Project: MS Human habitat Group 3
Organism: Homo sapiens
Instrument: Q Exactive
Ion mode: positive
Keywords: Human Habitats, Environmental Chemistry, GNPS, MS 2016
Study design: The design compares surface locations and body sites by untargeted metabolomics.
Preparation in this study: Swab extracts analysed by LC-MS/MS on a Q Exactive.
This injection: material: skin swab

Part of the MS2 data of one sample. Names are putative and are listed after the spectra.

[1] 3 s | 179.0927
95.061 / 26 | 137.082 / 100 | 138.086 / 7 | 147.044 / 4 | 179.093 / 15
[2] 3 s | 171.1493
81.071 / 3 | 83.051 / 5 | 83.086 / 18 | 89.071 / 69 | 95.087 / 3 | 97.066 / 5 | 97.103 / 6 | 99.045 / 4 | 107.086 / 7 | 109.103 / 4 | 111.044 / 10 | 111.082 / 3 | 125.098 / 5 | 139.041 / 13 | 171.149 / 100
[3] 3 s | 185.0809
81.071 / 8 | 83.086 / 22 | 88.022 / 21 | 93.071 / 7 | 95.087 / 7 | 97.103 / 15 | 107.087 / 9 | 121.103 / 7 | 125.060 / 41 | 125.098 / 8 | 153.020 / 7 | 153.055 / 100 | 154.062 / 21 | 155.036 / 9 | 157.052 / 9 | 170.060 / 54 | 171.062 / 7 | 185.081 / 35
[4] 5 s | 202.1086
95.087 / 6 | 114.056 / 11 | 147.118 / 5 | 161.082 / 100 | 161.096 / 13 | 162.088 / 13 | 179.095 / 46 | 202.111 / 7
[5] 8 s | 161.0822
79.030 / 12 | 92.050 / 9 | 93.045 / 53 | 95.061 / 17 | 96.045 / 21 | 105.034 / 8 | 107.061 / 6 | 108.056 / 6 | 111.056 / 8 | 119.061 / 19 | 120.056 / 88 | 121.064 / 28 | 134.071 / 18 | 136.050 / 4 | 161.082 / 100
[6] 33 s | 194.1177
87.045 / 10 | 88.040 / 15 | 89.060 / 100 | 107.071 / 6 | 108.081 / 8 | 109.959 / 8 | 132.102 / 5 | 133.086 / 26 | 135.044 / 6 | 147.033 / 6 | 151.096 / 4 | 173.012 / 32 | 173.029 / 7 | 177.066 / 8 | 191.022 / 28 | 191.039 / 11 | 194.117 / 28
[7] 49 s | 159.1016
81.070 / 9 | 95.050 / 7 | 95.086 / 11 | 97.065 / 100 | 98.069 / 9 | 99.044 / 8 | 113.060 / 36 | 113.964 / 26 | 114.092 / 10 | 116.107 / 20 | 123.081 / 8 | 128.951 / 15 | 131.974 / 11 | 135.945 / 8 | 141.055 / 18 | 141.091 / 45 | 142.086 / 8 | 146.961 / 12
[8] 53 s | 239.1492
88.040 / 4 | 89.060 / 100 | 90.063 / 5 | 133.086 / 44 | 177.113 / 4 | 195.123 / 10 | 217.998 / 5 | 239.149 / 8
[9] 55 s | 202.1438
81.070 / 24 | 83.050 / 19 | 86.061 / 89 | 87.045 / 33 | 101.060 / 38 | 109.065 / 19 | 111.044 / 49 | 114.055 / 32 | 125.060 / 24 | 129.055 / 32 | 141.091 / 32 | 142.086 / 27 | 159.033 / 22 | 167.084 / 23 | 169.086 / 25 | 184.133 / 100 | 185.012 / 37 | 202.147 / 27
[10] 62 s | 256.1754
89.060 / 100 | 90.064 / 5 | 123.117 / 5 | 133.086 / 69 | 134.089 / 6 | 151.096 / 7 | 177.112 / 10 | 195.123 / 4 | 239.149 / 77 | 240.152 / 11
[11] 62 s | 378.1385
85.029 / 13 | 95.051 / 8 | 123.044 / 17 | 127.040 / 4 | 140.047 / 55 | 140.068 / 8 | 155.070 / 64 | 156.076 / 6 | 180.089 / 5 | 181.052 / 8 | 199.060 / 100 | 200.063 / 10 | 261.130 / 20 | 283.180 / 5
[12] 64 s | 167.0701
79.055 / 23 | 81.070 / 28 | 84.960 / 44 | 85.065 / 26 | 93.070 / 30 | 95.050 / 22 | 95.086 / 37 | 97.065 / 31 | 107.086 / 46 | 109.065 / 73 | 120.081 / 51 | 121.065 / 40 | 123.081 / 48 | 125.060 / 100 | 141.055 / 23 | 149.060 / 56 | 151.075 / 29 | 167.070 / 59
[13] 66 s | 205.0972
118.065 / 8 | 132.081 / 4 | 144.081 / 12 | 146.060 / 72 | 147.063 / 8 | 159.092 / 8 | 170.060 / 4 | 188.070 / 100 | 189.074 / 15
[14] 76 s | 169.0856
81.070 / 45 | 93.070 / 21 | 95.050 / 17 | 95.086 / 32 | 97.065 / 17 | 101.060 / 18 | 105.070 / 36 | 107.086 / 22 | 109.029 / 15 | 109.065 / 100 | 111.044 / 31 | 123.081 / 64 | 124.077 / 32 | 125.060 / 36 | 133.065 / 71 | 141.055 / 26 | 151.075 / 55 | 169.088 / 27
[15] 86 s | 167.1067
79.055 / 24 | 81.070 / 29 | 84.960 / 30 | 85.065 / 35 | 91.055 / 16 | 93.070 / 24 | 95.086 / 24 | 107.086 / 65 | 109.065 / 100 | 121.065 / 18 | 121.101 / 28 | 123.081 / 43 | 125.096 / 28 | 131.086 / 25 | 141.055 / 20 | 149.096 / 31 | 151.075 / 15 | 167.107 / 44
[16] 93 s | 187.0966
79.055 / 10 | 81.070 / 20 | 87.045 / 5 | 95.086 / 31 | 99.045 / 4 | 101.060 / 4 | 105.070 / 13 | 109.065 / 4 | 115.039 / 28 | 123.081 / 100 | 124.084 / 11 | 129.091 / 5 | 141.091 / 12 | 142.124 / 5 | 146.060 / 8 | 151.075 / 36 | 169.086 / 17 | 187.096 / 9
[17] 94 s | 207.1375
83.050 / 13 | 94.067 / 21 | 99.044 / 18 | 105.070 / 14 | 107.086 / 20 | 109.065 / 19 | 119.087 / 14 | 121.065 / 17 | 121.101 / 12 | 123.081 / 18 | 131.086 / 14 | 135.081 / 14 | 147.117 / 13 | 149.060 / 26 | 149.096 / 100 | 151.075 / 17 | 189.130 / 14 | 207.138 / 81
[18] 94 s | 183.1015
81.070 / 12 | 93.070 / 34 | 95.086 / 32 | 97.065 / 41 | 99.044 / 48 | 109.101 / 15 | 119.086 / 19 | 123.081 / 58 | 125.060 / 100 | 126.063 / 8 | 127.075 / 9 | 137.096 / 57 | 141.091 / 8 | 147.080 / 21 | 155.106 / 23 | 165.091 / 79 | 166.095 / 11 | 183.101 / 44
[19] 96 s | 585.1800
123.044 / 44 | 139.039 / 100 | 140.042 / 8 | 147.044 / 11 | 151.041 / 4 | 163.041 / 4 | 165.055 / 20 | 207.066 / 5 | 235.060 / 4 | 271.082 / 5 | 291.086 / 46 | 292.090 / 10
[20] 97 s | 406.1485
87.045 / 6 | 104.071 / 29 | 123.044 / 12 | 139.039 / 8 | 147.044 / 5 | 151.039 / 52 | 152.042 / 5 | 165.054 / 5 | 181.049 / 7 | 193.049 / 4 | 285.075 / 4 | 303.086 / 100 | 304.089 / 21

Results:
1 (179.0927): Tentative composition C8H11N4O+.
Annotated peaks: 95.061 C5H7N2+; 137.082 C6H9N4+; 179.093 C8H11N4O+ precursor
2 (171.1493): Ion C9H19N2O+, likely [M+H]+ of C9H18N2O; structure open.
Annotated peaks: 81.071 C6H9+; 83.086 C6H11+; 89.071 C3H9N2O+; 107.086 C8H11+; 171.149 C9H19N2O+ precursor
Structure candidates for C9H18N2O [M+H]+, most likely first: 3-Cyclohexyl-1,1-dimethylurea, CN(C)C(=O)NC1CCCCC1 25%; 1-Cyclohexyl-3-ethylurea, CCNC(=O)NC1CCCCC1 5%; none of these 70%
3 (185.0809): Ion C9H13O4+, likely [M+H]+ of C9H12O4; structure open. Likely class: Phenols.
Annotated peaks: 83.086 C6H11+; 125.060 C7H9O2+; 153.055 C8H9O3+; 154.062 C8H10O3+•; 185.081 C9H13O4+ precursor
4 (202.1086): The ion is C10H12N5+.
Annotated peaks: 161.082 C8H9N4+; 161.096 C9H11N3+•; 202.111 C10H12N5+ precursor
5 (161.0822): The ion is C8H9N4+.
Annotated peaks: 79.030 C4H3N2+; 92.050 C6H6N+; 93.045 C5H5N2+; 95.061 C5H7N2+; 107.061 C6H7N2+; 108.056 C5H6N3+; 119.061 C7H7N2+; 120.056 C6H6N3+; 121.064 C6H7N3+•; 134.071 C7H8N3+; 161.082 C8H9N4+ precursor
6 (194.1177): The ion is C11H16NO2+.
Annotated peaks: 87.045 C4H7O2+; 88.040 C3H6NO2+; 108.081 C7H10N+; 135.044 C8H7O2+; 194.117 C11H16NO2+ precursor
7 (159.1016): Ion C8H15O3+, likely [M+H]+ of C8H14O3; structure open.
Annotated peaks: 81.070 C6H9+; 95.050 C6H7O+; 95.086 C7H11+; 97.065 C6H9O+; 99.044 C5H7O2+; 113.060 C6H9O2+; 141.091 C8H13O2+
8 (239.1492): The ion is C10H23O6+. Likely class: Organooxygen compounds. May be an in-source fragment.
Annotated peaks: 89.060 C4H9O2+; 177.113 C8H17O4+; 195.123 C8H19O5+; 239.149 C10H23O6+ precursor
9 (202.1438): Ion C10H20NO3+, likely [M+H]+ of C10H19NO3; structure open.
Annotated peaks: 81.070 C6H9+; 83.050 C5H7O+; 86.061 C4H8NO+; 87.045 C4H7O2+; 101.060 C5H9O2+; 109.065 C7H9O+; 111.044 C6H7O2+; 114.055 C5H8NO2+; 125.060 C7H9O2+; 129.055 C6H9O3+; 141.091 C8H13O2+; 142.086 C7H12NO2+; 184.133 C10H18NO2+
10 (256.1754): pentaethylene glycol, OCCOCCOCCOCCOCCO; C10H22O6, [M+NH4]+. No standard was run. Likely class: Organooxygen compounds.
Annotated peaks: 89.060 C4H9O2+; 123.117 C9H15+; 151.096 C6H15O4+; 177.112 C8H17O4+; 195.123 C8H19O5+; 239.149 C10H23O6+
Structure candidates for C10H22O6 [M+NH4]+, most likely first: pentaethylene glycol, OCCOCCOCCOCCOCCO 91%; none of these 9%
11 (378.1385): [M+NH4]+ of C15H20O10: Glucosyringic acid, COc1cc(C(=O)O)cc(OC)c1OC1OC(CO)C(O)C(O)C1O, or an isomer much like it. Likely class: Tannins.
Annotated peaks: 85.029 C4H5O2+; 123.044 C7H7O2+; 140.047 C7H8O3+•; 155.070 C8H11O3+; 199.060 C9H11O5+
Structure candidates for C15H20O10 [M+NH4]+, most likely first: Glucosyringic acid, COc1cc(C(=O)O)cc(OC)c1OC1OC(CO)C(O)C(O)C1O 40%; Benzoic acid + 1O, 2MeO, O-Hex, COc1cc(C(=O)OC2OC(CO)C(O)C(O)C2O)cc(OC)c1O 12%; none of these 48%
12 (167.0701): The ion is best explained as C9H11O3+.
Annotated peaks: 79.055 C6H7+; 81.070 C6H9+; 85.065 C5H9O+; 93.070 C7H9+; 95.050 C6H7O+; 95.086 C7H11+; 97.065 C6H9O+; 109.065 C7H9O+; 121.065 C8H9O+; 125.060 C7H9O2+; 141.055 C7H9O3+; 149.060 C9H9O2+; 167.070 C9H11O3+ precursor
13 (205.0972): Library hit: Tryptophan; C11H12N2O2; [M+H]+; NC(Cc1c[nH]c2ccccc12)C(=O)O. The spectrum does not separate it from O=C(O)CNCc1c[nH]c2ccccc12. (Indoles and derivatives).
Annotated peaks: 118.065 C8H8N+; 132.081 C9H10N+; 144.081 C10H10N+; 146.060 C9H8NO+; 159.092 C10H11N2+; 170.060 C11H8NO+; 188.070 C11H10NO2+
14 (169.0856): The ion is C9H13O3+.
Annotated peaks: 81.070 C6H9+; 93.070 C7H9+; 95.050 C6H7O+; 95.086 C7H11+; 97.065 C6H9O+; 101.060 C5H9O2+; 105.070 C8H9+; 107.086 C8H11+; 109.029 C6H5O2+; 109.065 C7H9O+; 111.044 C6H7O2+; 125.060 C7H9O2+; 133.065 C9H9O+; 141.055 C7H9O3+; 151.075 C9H11O2+; 169.088 C9H13O3+ precursor
15 (167.1067): The ion is C10H15O2+.
Annotated peaks: 79.055 C6H7+; 81.070 C6H9+; 85.065 C5H9O+; 91.055 C7H7+; 93.070 C7H9+; 95.086 C7H11+; 107.086 C8H11+; 109.065 C7H9O+; 121.065 C8H9O+; 121.101 C9H13+; 125.096 C8H13O+; 131.086 C10H11+; 149.096 C10H13O+; 151.075 C9H11O2+; 167.107 C10H15O2+ precursor
16 (187.0966): The ion is C9H15O4+.
Annotated peaks: 79.055 C6H7+; 81.070 C6H9+; 87.045 C4H7O2+; 95.086 C7H11+; 99.045 C5H7O2+; 101.060 C5H9O2+; 105.070 C8H9+; 109.065 C7H9O+; 115.039 C5H7O3+; 129.091 C7H13O2+; 141.091 C8H13O2+; 151.075 C9H11O2+; 169.086 C9H13O3+; 187.096 C9H15O4+ precursor
17 (207.1375): The ion is C13H19O2+.
Annotated peaks: 83.050 C5H7O+; 99.044 C5H7O2+; 105.070 C8H9+; 107.086 C8H11+; 109.065 C7H9O+; 121.065 C8H9O+; 121.101 C9H13+; 131.086 C10H11+; 135.081 C9H11O+; 147.117 C11H15+; 149.060 C9H9O2+; 149.096 C10H13O+; 151.075 C9H11O2+; 207.138 C13H19O2+ precursor
18 (183.1015): The ion is C10H15O3+.
Annotated peaks: 81.070 C6H9+; 93.070 C7H9+; 95.086 C7H11+; 97.065 C6H9O+; 99.044 C5H7O2+; 109.101 C8H13+; 119.086 C9H11+; 125.060 C7H9O2+; 127.075 C7H11O2+; 137.096 C9H13O+; 141.091 C8H13O2+; 147.080 C10H11O+; 155.106 C9H15O2+; 165.091 C10H13O2+; 183.101 C10H15O3+ precursor
19 (585.1800): The ion is C26H33O15+. Likely class: Flavonoids.
Annotated peaks: 123.044 C7H7O2+; 139.039 C7H7O3+; 147.044 C9H7O2+; 165.055 C9H9O3+; 207.066 C11H11O4+; 235.060 C12H11O5+; 271.082 C12H15O7+; 291.086 C15H15O6+
20 (406.1485): Ion C20H24NO8+, likely [M+H]+ of C20H23NO8; structure open. Likely class: Flavonoids.
Annotated peaks: 87.045 C4H7O2+; 104.071 C4H10NO2+; 123.044 C7H7O2+; 139.039 C7H7O3+; 147.044 C9H7O2+; 151.039 C8H7O3+; 165.054 C9H9O3+; 181.049 C9H9O4+; 193.049 C10H9O4+; 285.075 C16H13O5+; 303.086 C16H15O6+
Structure candidates for C20H23NO8 [M+H]+, most likely first: O=C(O)CCCNCc1c(O)cc(O)c2c1OC(c1ccc(O)c(O)c1)C(O)C2 (in silico) 20%; none of these 80%
